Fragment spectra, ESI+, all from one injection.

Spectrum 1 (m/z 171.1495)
• 55.055;9 (C4H7+)
• 72.044;91 (C3H6NO+ (loss of C6H13N))
• 83.086;27 (C6H11+ (loss of C3H8N2O))
• 88.952;2
• 89.071;100 (C3H9N2O+ (loss of C6H10))
• 92.049;3
• 171.149;64 (precursor)
C9H19N2O+; most likely C9H18N2O as [M+H]+. No structure assigned. (p = 0.90). RT 504 s.
Candidates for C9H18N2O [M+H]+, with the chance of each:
  3-Cyclohexyl-1,1-dimethylurea, CN(C)C(=O)NC1CCCCC1, p=28%
  something else, p=72%

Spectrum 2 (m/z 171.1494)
• 55.055;9 (C4H7+)
• 72.044;91 (C3H6NO+ (loss of C6H13N))
• 83.085;26 (C6H11+ (loss of C3H8N2O))
• 89.071;100 (C3H9N2O+ (loss of C6H10))
• 92.049;3
• 128.023;4
• 171.149;64 (precursor)
C9H19N2O+; most likely C9H18N2O as [M+H]+. No structure assigned. (p = 0.90). RT 472 s.
Candidates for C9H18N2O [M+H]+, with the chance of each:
  3-Cyclohexyl-1,1-dimethylurea, CN(C)C(=O)NC1CCCCC1, p=28%
  something else, p=72%

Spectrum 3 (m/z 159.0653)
• 57.034;100 (C3H5O+)
• 61.029;14 (C2H5O2+ (loss of C5H6O2))
• 72.044;11
• 76.928;5
• 99.044;5 (C5H7O2+ (loss of C2H4O2))
• 101.060;4
• 114.055;5
• 117.055;4 (C5H9O3+ (loss of C2H2O))
• 159.065;27 (precursor)
Ion formula C7H11O4+; adduct and structure open. (p = 1.00). RT 487 s.
Candidates, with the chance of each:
  Glyceryl diacetate, CC(=O)OCC(CO)OC(C)=O as [M+H-H2O]+, p=30%
  (3-acetyloxy-2-hydroxypropyl) acetate, CC(=O)OCC(O)COC(C)=O as [M+H-H2O]+, p=19%
  2-acetyloxyprop-1-enyl acetate, CC(=O)OC=C(C)OC(C)=O as [M+H]+, p=5%
  something else, p=46%

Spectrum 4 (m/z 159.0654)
• 55.055;23 (C4H7+)
• 57.034;17 (C3H5O+)
• 58.037;3
• 59.049;4
• 60.081;67
• 61.029;2
• 72.045;5
• 83.049;20 (C5H7O+ (loss of C2H4O3))
• 91.054;4
• 101.060;100 (C5H9O2+ (loss of C2H2O2))
• 102.063;2
• 105.070;3
• 119.086;4
• 133.101;3
• 159.065;3 (precursor)
Ion formula C7H11O4+; adduct and structure open. (p = 0.92). RT 461 s.

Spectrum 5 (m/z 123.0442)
• 53.039;12 (C4H5+ (loss of C3H2O2))
• 79.054;2
• 83.061;4
• 95.049;100 (C6H7O+ (loss of CO))
• 123.044;38 (precursor)
Ion formula C7H7O2+; adduct and structure open. May be an in-source fragment. (p = 1.00). RT 454 s.

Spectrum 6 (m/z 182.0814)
• 91.054;9 (C7H7+ (loss of C2H5NO3))
• 95.049;3 (C6H7O+ (loss of C3H5NO2))
• 119.049;29 (C8H7O+ (loss of CH5NO2))
• 123.044;48 (C7H7O2+ (loss of C2H5NO))
• 136.076;100 (C8H10NO+ (loss of CH2O2))
• 137.079;4
• 147.044;18 (C9H7O2+ (loss of H2O + NH3))
• 165.055;20 (C9H9O3+ (loss of NH3))
Putatively Tyrosine (C9H11NO3, [M+H]+): NC(Cc1ccc(O)cc1)C(=O)O. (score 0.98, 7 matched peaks). RT 461 s.

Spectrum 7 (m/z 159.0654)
• 55.055;21 (C4H7+)
• 57.034;40 (C3H5O+)
• 59.049;3
• 60.081;69
• 61.029;4
• 72.044;11
• 72.080;3
• 83.049;17 (C5H7O+ (loss of C2H4O3))
• 101.060;100 (C5H9O2+ (loss of C2H2O2))
• 114.055;3
• 117.054;2
• 159.066;11 (precursor)
Ion formula C7H11O4+; adduct and structure open. (p = 0.92). RT 467 s.

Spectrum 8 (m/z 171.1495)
• 55.055;9 (C4H7+)
• 72.044;86 (C3H6NO+ (loss of C6H13N))
• 83.086;24 (C6H11+ (loss of C3H8N2O))
• 89.071;100 (C3H9N2O+ (loss of C6H10))
• 92.050;2
• 171.149;60 (precursor)
C9H19N2O+; most likely C9H18N2O as [M+H]+. No structure assigned. (p = 0.91). RT 493 s.
Candidates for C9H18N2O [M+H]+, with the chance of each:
  3-Cyclohexyl-1,1-dimethylurea, CN(C)C(=O)NC1CCCCC1, p=28%
  something else, p=72%

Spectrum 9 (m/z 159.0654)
• 55.054;20 (C4H7+)
• 57.034;92 (C3H5O+)
• 59.049;4 (C3H7O+)
• 60.081;58
• 61.028;14 (C2H5O2+ (loss of C5H6O2))
• 72.044;14
• 83.049;22 (C5H7O+ (loss of C2H4O3))
• 99.044;3
• 101.060;100 (C5H9O2+ (loss of C2H2O2))
• 114.055;4
• 117.054;5 (C5H9O3+ (loss of C2H2O))
• 142.065;4
• 159.065;32 (precursor)
Ion formula C7H11O4+; adduct and structure open. (p = 0.92). RT 477 s.

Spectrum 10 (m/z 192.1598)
• 55.055;4
• 58.065;3
• 59.049;12 (C3H7O+)
• 69.070;3
• 70.066;2
• 81.070;4 (C6H9+)
• 86.060;2
• 96.081;3 (C6H10N+ (loss of C3H12O3))
• 98.096;60 (C6H12N+ (loss of C3H10O3))
• 114.091;6 (C6H12NO+ (loss of C3H10O2))
• 116.107;22 (C6H14NO+ (loss of C3H8O2))
• 134.118;2
• 138.128;5 (C9H16N+ (loss of 3 H2O))
• 156.138;35 (C9H18NO+ (loss of 2 H2O))
• 174.149;100 (C9H20NO2+ (loss of H2O))
• 175.153;5
• 192.159;53 (precursor)
Putatively Triisopropanolamine (C9H21NO3, [M+H]+): CC(O)CN(CC(C)O)CC(C)O. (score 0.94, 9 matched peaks). RT 454 s.

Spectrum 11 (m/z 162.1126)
• 60.081;33 (C3H10N+)
• 85.028;9 (C4H5O2+ (loss of C3H11NO))
• 98.060;2
• 102.091;10 (C5H12NO+ (loss of C2H4O2))
• 103.039;43 (C4H7O3+ (loss of C3H9N))
• 162.113;100 (precursor)
Ion formula C7H16NO3+; adduct and structure open. (p = 1.00). RT 510 s.

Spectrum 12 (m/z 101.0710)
• 55.055;4
• 58.065;12 (C3H8N+ (loss of HNCO))
• 59.061;100 (C2H7N2+ (loss of C2H2O))
• 60.045;5 (C2H6NO+ (loss of C2H3N))
• 72.081;6
• 74.060;4
• 74.096;33
• 83.085;4
• 101.071;2 (precursor)
C4H9N2O+; most likely C4H8N2O as [M+H]+. No structure assigned. Likely class: Carboxylic acids and derivatives. (p = 0.91). RT 469 s.
Candidates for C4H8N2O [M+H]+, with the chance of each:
  CC(=O)N(C)C=N (in silico), p=20%
  something else, p=80%

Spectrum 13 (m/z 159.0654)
• 57.034;100 (C3H5O+)
• 60.081;3
• 61.029;17 (C2H5O2+ (loss of C5H6O2))
• 72.045;17
• 72.081;6
• 98.976;3
• 99.044;6 (C5H7O2+ (loss of C2H4O2))
• 101.060;4
• 114.055;6
• 159.065;28 (precursor)
Ion formula C7H11O4+; adduct and structure open. (p = 1.00). RT 457 s.
Candidates, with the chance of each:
  Glyceryl diacetate, CC(=O)OCC(CO)OC(C)=O as [M+H-H2O]+, p=30%
  (3-acetyloxy-2-hydroxypropyl) acetate, CC(=O)OCC(O)COC(C)=O as [M+H-H2O]+, p=19%
  2-acetyloxyprop-1-enyl acetate, CC(=O)OC=C(C)OC(C)=O as [M+H]+, p=5%
  something else, p=46%

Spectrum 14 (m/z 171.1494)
• 55.054;8 (C4H7+)
• 72.044;91 (C3H6NO+ (loss of C6H13N))
• 83.085;29 (C6H11+ (loss of C3H8N2O))
• 89.071;100 (C3H9N2O+ (loss of C6H10))
• 92.049;3
• 93.057;3
• 128.023;2
• 171.149;66 (precursor)
C9H19N2O+; most likely C9H18N2O as [M+H]+. No structure assigned. (p = 0.90). RT 483 s.
Candidates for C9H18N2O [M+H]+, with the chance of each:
  3-Cyclohexyl-1,1-dimethylurea, CN(C)C(=O)NC1CCCCC1, p=28%
  something else, p=72%

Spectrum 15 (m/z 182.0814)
• 91.054;8 (C7H7+ (loss of C2H5NO3))
• 95.049;3 (C6H7O+ (loss of C3H5NO2))
• 119.049;28 (C8H7O+ (loss of CH5NO2))
• 123.044;49 (C7H7O2+ (loss of C2H5NO))
• 136.076;100 (C8H10NO+ (loss of CH2O2))
• 137.079;3
• 147.044;18 (C9H7O2+ (loss of H2O + NH3))
• 165.055;20 (C9H9O3+ (loss of NH3))
[M+H]+, C9H11NO3, NC(Cc1ccc(O)cc1)C(=O)O, Tyrosine [level 2]. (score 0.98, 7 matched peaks). RT 451 s.

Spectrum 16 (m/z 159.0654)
• 55.055;21 (C4H7+)
• 57.034;16 (C3H5O+)
• 58.037;5
• 59.049;5 (C3H7O+)
• 60.081;62
• 61.029;3
• 72.044;6
• 83.049;20 (C5H7O+ (loss of C2H4O3))
• 91.054;3
• 101.060;100 (C5H9O2+ (loss of C2H2O2))
• 105.070;4
• 114.055;3
• 115.054;6
• 117.057;3
• 119.085;4
• 132.081;15
• 133.065;3
• 133.101;4
• 159.066;3 (precursor)
Ion formula C7H11O4+; adduct and structure open. (p = 0.92). RT 482 s.

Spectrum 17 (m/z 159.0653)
• 55.054;25 (C4H7+)
• 57.034;3
• 59.049;5 (C3H7O+)
• 60.081;66
• 83.049;20 (C5H7O+ (loss of C2H4O3))
• 101.060;100 (C5H9O2+ (loss of C2H2O2))
• 102.063;3
Ion formula C7H11O4+; adduct and structure open. (p = 0.92). RT 472 s.

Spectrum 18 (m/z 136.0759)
• 91.054;100 (C7H7+ (loss of CH3NO))
• 92.058;5
• 109.010;10
• 118.065;3
• 119.049;47 (C8H7O+ (loss of NH3))
• 136.076;52 (precursor)
Ion formula C8H10NO+; adduct and structure open. May be an in-source fragment. (p = 1.00). RT 461 s.

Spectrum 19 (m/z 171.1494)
• 55.055;8 (C4H7+)
• 72.044;86 (C3H6NO+ (loss of C6H13N))
• 83.086;26 (C6H11+ (loss of C3H8N2O))
• 89.071;100 (C3H9N2O+ (loss of C6H10))
• 92.049;2
• 171.149;60 (precursor)
C9H19N2O+; most likely C9H18N2O as [M+H]+. No structure assigned. (p = 0.91). RT 514 s.
Candidates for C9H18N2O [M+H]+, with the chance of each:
  3-Cyclohexyl-1,1-dimethylurea, CN(C)C(=O)NC1CCCCC1, p=28%
  something else, p=72%

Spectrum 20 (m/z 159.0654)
• 57.034;100 (C3H5O+)
• 61.028;16 (C2H5O2+ (loss of C5H6O2))
• 72.044;21
• 76.928;5
• 99.044;5 (C5H7O2+ (loss of C2H4O2))
• 114.054;7
• 117.054;5 (C5H9O3+ (loss of C2H2O))
• 159.066;31 (precursor)
Ion formula C7H11O4+; adduct and structure open. (p = 1.00). RT 498 s.
Candidates, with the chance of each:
  Glyceryl diacetate, CC(=O)OCC(CO)OC(C)=O as [M+H-H2O]+, p=30%
  (3-acetyloxy-2-hydroxypropyl) acetate, CC(=O)OCC(O)COC(C)=O as [M+H-H2O]+, p=19%
  2-acetyloxyprop-1-enyl acetate, CC(=O)OC=C(C)OC(C)=O as [M+H]+, p=5%
  something else, p=46%

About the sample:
Organism: Mus musculus
Study design: Study of how hypoxia-inducible factor 1 mediated protection against oxygen-induced retinopathy in newborn mice involves serine and 1-carbon metabolism. Untargeted metabolite profiling compares mice given a hypoxia mimetic with controls, in plasma and retina.
Preparation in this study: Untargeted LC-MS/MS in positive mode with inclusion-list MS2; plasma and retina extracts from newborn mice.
Method: positive mode LC-MS/MS
Study: MetaboLights MTBLS856 - GNPS Serine and 1-carbon metabolism are required for HIF-mediated protection against retinopathy of prematurity.
MassIVE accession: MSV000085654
